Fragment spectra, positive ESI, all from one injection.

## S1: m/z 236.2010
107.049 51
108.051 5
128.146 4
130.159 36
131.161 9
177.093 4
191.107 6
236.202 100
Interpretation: C15H26NO+; most likely C15H25NO as [M+H]+. No structure assigned. RT 2.9 min.
Chance of each structure for C15H25NO [M+H]+: 2-[(dibutylamino)methyl]phenol, CCCCN(CCCC)Cc1ccccc1O, p=18%; 2-[(octylamino)methyl]phenol, CCCCCCCCNCc1ccccc1O, p=7%; 4-[(octylamino)methyl]phenol, CCCCCCCCNCc1ccc(O)cc1, p=4%; 2-[[bis(2-methylpropyl)amino]methyl]phenol, CC(C)CN(Cc1ccccc1O)CC(C)C, p=4%; 2-[(2-ethylhexylamino)methyl]phenol, CCCCC(CC)CNCc1ccccc1O, p=3%; not listed, p=64%
Peak formulas, by exact mass: 107.049 C7H7O+; 130.159 C8H20N+; 236.202 C15H26NO+ (precursor)

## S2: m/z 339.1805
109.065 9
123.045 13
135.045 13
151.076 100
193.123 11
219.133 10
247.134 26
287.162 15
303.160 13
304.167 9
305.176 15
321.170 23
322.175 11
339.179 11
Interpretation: The ion is C18H27O6+. RT 3.0 min.
Peak formulas, by exact mass: 109.065 C7H9O+; 123.045 C7H7O2+; 135.045 C8H7O2+; 151.076 C9H11O2+; 193.123 C12H17O2+; 247.134 C15H19O3+ loss of C3H8O3; 303.160 C18H23O4+ loss of 2 H2O; 321.170 C18H25O5+ loss of H2O; 339.179 C18H27O6+ (precursor)

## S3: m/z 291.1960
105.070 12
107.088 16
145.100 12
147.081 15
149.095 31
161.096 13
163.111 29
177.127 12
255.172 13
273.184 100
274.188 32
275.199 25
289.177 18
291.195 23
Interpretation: The ion is C18H27O3+. RT 3.0 min.
Chance of each structure for C18H26O3 [M+H]+: Ecklonialactone A, CCC1OC(=O)CCCCC=CCC=CC2C1CC1OC12, p=28%; CCC=CC=C1C(=O)C=CC1CCCCCCCC(=O)O, p=9%; not listed, p=63%
Peak formulas, by exact mass: 105.070 C8H9+; 147.081 C10H11O+; 149.095 C10H13O+; 161.096 C11H13O+; 163.111 C11H15O+; 177.127 C12H17O+; 273.184 C18H25O2+ loss of H2O; 291.195 C18H27O3+ (precursor)

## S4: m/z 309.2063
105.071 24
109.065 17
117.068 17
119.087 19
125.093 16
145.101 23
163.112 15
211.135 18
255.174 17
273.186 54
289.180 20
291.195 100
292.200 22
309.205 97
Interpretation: The ion is C18H29O4+. RT 3.3 min.
Peak formulas, by exact mass: 109.065 C7H9O+; 145.101 C11H13+; 163.112 C11H15O+; 255.174 C18H23O+ loss of 3 H2O; 273.186 C18H25O2+ loss of 2 H2O; 291.195 C18H27O3+ loss of H2O; 309.205 C18H29O4+ (precursor)

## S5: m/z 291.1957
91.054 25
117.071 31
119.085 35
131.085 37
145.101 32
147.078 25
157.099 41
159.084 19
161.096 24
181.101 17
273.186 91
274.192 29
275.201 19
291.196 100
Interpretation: The ion is C18H27O3+. RT 3.4 min.
Chance of each structure: Ecklonialactone A, CCC1OC(=O)CCCCC=CCC=CC2C1CC1OC12 as [M+H]+, p=9%; cymatherelactone, CCC1OC(=O)CCCCC=CC2C(CC3OC32)C2CC12 as [M+H]+, p=4%; 9-J1-PhytoP, CCC1C(=O)C=CC1C=CC(O)CCCCCCCC(=O)O as [M+H-H2O]+, p=3%; not listed, p=84%
Peak formulas, by exact mass: 91.054 C7H7+; 117.071 C9H9+; 119.085 C9H11+; 131.085 C10H11+; 145.101 C11H13+; 161.096 C11H13O+; 273.186 C18H25O2+ loss of H2O; 291.196 C18H27O3+ (precursor)

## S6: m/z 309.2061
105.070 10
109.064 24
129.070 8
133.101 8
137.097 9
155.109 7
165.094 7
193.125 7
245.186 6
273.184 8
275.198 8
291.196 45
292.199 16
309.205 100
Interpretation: The ion is C18H29O4+. RT 3.9 min.
Chance of each structure for C18H28O4 [M+H]+: 9-A1-PhytoP, CCC1C=CC(=O)C1C=CC(O)CCCCCCCC(=O)O, p=7%; 16-B1-PhytoP (LMFA02030004), CCC(O)C=CC1=C(CCCCCCCC(=O)O)C(=O)CC1, p=5%; not listed, p=88%
Peak formulas, by exact mass: 105.070 C8H9+; 109.064 C7H9O+; 129.070 C10H9+; 133.101 C10H13+; 137.097 C9H13O+; 273.184 C18H25O2+ loss of 2 H2O; 291.196 C18H27O3+ loss of H2O; 309.205 C18H29O4+ (precursor)

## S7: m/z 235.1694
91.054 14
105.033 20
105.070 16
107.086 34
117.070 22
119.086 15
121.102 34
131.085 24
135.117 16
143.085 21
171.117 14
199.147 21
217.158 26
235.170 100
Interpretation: The ion is C15H23O2+. RT 4.9 min.
Chance of each structure for C15H22O2 [M+H]+: 9-phenyl nonanoic acid, O=C(O)CCCCCCCCc1ccccc1, p=33%; not listed, p=67%
Peak formulas, by exact mass: 91.054 C7H7+; 105.033 C7H5O+; 105.070 C8H9+; 107.086 C8H11+; 117.070 C9H9+; 119.086 C9H11+; 121.102 C9H13+; 131.085 C10H11+; 135.117 C10H15+; 171.117 C13H15+ loss of C2H8O2; 199.147 C15H19+ loss of 2 H2O; 217.158 C15H21O+ loss of H2O; 235.170 C15H23O2+ (precursor)

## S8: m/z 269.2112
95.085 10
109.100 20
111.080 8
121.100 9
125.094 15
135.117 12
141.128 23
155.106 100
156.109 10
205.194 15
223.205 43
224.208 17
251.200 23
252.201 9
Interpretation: The ion is C16H29O3+. RT 4.9 min.
Peak formulas, by exact mass: 95.085 C7H11+; 109.100 C8H13+; 111.080 C7H11O+; 121.100 C9H13+; 135.117 C10H15+; 141.128 C9H17O+; 155.106 C9H15O2+; 205.194 C15H25+ loss of CH2O2 + H2O; 223.205 C15H27O+ loss of CH2O2; 251.200 C16H27O2+ loss of H2O

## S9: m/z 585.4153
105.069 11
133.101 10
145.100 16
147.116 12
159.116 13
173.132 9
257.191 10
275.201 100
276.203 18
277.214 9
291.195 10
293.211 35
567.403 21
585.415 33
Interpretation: The ion is C36H57O6+. RT 5.0 min.
Peak formulas, by exact mass: 105.069 C8H9+; 133.101 C10H13+; 145.100 C11H13+; 147.116 C11H15+; 159.116 C12H15+; 173.132 C13H17+; 257.191 C18H25O+; 275.201 C18H27O2+; 291.195 C18H27O3+; 293.211 C18H29O3+; 567.403 C36H55O5+ loss of H2O; 585.415 C36H57O6+ (precursor)

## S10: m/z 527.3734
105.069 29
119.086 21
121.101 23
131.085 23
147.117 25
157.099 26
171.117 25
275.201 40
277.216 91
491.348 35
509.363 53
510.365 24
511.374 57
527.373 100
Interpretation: The ion is C33H51O5+. RT 5.0 min.
Peak formulas, by exact mass: 119.086 C9H11+; 121.101 C9H13+; 131.085 C10H11+; 147.117 C11H15+; 171.117 C13H15+; 275.201 C18H27O2+; 277.216 C18H29O2+; 509.363 C33H49O4+ loss of H2O; 527.373 C33H51O5+ (precursor)

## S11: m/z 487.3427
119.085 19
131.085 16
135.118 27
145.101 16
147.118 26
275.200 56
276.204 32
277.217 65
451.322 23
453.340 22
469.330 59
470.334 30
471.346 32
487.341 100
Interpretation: The ion is C30H47O5+. RT 5.1 min.
Peak formulas, by exact mass: 119.085 C9H11+; 131.085 C10H11+; 145.101 C11H13+; 275.200 C18H27O2+; 277.217 C18H29O2+; 451.322 C30H43O3+ loss of 2 H2O; 469.330 C30H45O4+ loss of H2O; 487.341 C30H47O5+ (precursor)

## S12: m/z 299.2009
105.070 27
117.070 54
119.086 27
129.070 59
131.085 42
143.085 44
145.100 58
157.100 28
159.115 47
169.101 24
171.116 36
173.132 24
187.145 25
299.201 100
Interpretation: The ion is C20H27O2+. RT 5.1 min.
Peak formulas, by exact mass: 105.070 C8H9+; 117.070 C9H9+; 119.086 C9H11+; 129.070 C10H9+; 131.085 C10H11+; 143.085 C11H11+; 145.100 C11H13+; 157.100 C12H13+; 169.101 C13H13+; 171.116 C13H15+; 173.132 C13H17+; 299.201 C20H27O2+ (precursor)

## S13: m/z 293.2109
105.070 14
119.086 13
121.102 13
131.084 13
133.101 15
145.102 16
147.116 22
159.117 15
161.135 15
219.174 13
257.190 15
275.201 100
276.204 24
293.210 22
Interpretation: The ion is C18H29O3+. RT 5.5 min.
Peak formulas, by exact mass: 105.070 C8H9+; 119.086 C9H11+; 121.102 C9H13+; 133.101 C10H13+; 145.102 C11H13+; 147.116 C11H15+; 159.117 C12H15+; 219.174 C15H23O+ loss of C3H6O2; 257.190 C18H25O+ loss of 2 H2O; 275.201 C18H27O2+ loss of H2O; 293.210 C18H29O3+ (precursor)

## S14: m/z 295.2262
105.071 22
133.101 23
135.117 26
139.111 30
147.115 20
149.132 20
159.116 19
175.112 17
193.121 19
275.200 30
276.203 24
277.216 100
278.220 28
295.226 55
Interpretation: The ion is C18H31O3+. RT 5.6 min.
Peak formulas, by exact mass: 105.071 C8H9+; 133.101 C10H13+; 135.117 C10H15+; 139.111 C9H15O+; 149.132 C11H17+; 159.116 C12H15+; 277.216 C18H29O2+ loss of H2O; 295.226 C18H31O3+ (precursor)

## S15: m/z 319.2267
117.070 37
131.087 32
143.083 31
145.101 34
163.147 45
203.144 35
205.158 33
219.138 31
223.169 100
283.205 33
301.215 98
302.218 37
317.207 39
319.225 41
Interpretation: The ion is C20H31O3+. RT 5.8 min.
Peak formulas, by exact mass: 117.070 C9H9+; 145.101 C11H13+; 163.147 C12H19+; 203.144 C14H19O+; 205.158 C14H21O+; 219.138 C14H19O2+; 223.169 C14H23O2+ loss of C6H8O; 283.205 C20H27O+ loss of 2 H2O; 301.215 C20H29O2+ loss of H2O; 319.225 C20H31O3+ (precursor)

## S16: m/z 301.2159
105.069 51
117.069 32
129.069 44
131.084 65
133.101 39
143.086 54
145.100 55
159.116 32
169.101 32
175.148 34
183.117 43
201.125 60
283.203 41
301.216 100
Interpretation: The ion is C20H29O2+. RT 5.9 min.
Peak formulas, by exact mass: 105.069 C8H9+; 117.069 C9H9+; 129.069 C10H9+; 131.084 C10H11+; 133.101 C10H13+; 143.086 C11H11+; 145.100 C11H13+; 159.116 C12H15+; 169.101 C13H13+; 175.148 C13H19+; 183.117 C14H15+; 301.216 C20H29O2+ (precursor)

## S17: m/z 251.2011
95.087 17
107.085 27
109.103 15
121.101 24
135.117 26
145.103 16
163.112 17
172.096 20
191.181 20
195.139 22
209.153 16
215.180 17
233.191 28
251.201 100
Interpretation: C16H27O2+; most likely C16H26O2 as [M+H]+. No structure assigned. RT 6.4 min.
Peak formulas, by exact mass: 107.085 C8H11+; 121.101 C9H13+; 135.117 C10H15+; 163.112 C11H15O+ loss of C5H12O; 195.139 C12H19O2+ loss of C4H8; 209.153 C13H21O2+ loss of C3H6; 215.180 C16H23+ loss of 2 H2O; 233.191 C16H25O+ loss of H2O; 251.201 C16H27O2+ (precursor)

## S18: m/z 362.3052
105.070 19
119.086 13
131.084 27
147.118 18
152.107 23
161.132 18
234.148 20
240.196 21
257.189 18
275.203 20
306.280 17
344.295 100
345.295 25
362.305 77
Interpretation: Best ion formula, uncertain: C23H40NO2+. RT 6.5 min.
Peak formulas, by exact mass: 105.070 C8H9+; 119.086 C9H11+; 147.118 C11H15+; 152.107 C9H14NO+; 161.132 C12H17+; 234.148 C14H20NO2+; 240.196 C14H26NO2+; 306.280 C20H36NO+ loss of C3H4O; 344.295 C23H38NO+ loss of H2O; 362.305 C23H40NO2+ (precursor)

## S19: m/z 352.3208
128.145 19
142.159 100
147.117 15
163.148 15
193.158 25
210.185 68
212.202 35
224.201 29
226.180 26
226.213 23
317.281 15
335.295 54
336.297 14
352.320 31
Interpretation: C22H42NO2+; most likely C22H41NO2 as [M+H]+. No structure assigned. RT 7.4 min.
Peak formulas, by exact mass: 142.159 C9H20N+; 147.117 C11H15+; 163.148 C12H19+; 193.158 C13H21O+; 210.185 C13H24NO+; 212.202 C13H26NO+; 224.201 C14H26NO+; 226.180 C13H24NO2+; 335.295 C22H39O2+ loss of NH3; 352.320 C22H42NO2+ (precursor)

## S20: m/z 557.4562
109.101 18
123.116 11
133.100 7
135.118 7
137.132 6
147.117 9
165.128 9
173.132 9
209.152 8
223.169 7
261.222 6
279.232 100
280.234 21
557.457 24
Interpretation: The ion is C36H61O4+. Likely class: Fatty Acyls. RT 7.5 min.
Peak formulas, by exact mass: 109.101 C8H13+; 123.116 C9H15+; 133.100 C10H13+; 137.132 C10H17+; 147.117 C11H15+; 165.128 C11H17O+; 173.132 C13H17+; 209.152 C13H21O2+; 223.169 C14H23O2+; 261.222 C18H29O+; 279.232 C18H31O2+; 557.457 C36H61O4+ (precursor)

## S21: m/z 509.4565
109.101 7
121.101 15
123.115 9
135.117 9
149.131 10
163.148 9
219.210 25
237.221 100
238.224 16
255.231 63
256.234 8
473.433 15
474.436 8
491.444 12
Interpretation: The ion is C32H61O4+. RT 7.8 min.
Peak formulas, by exact mass: 109.101 C8H13+; 121.101 C9H13+; 135.117 C10H15+; 163.148 C12H19+; 219.210 C16H27+; 237.221 C16H29O+; 255.231 C16H31O2+; 473.433 C32H57O2+ loss of 2 H2O; 491.444 C32H59O3+ loss of H2O

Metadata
Species: Cyanobacteria
Instrument: maXis
Dataset: Cyanobacteria Plate 32 33 34
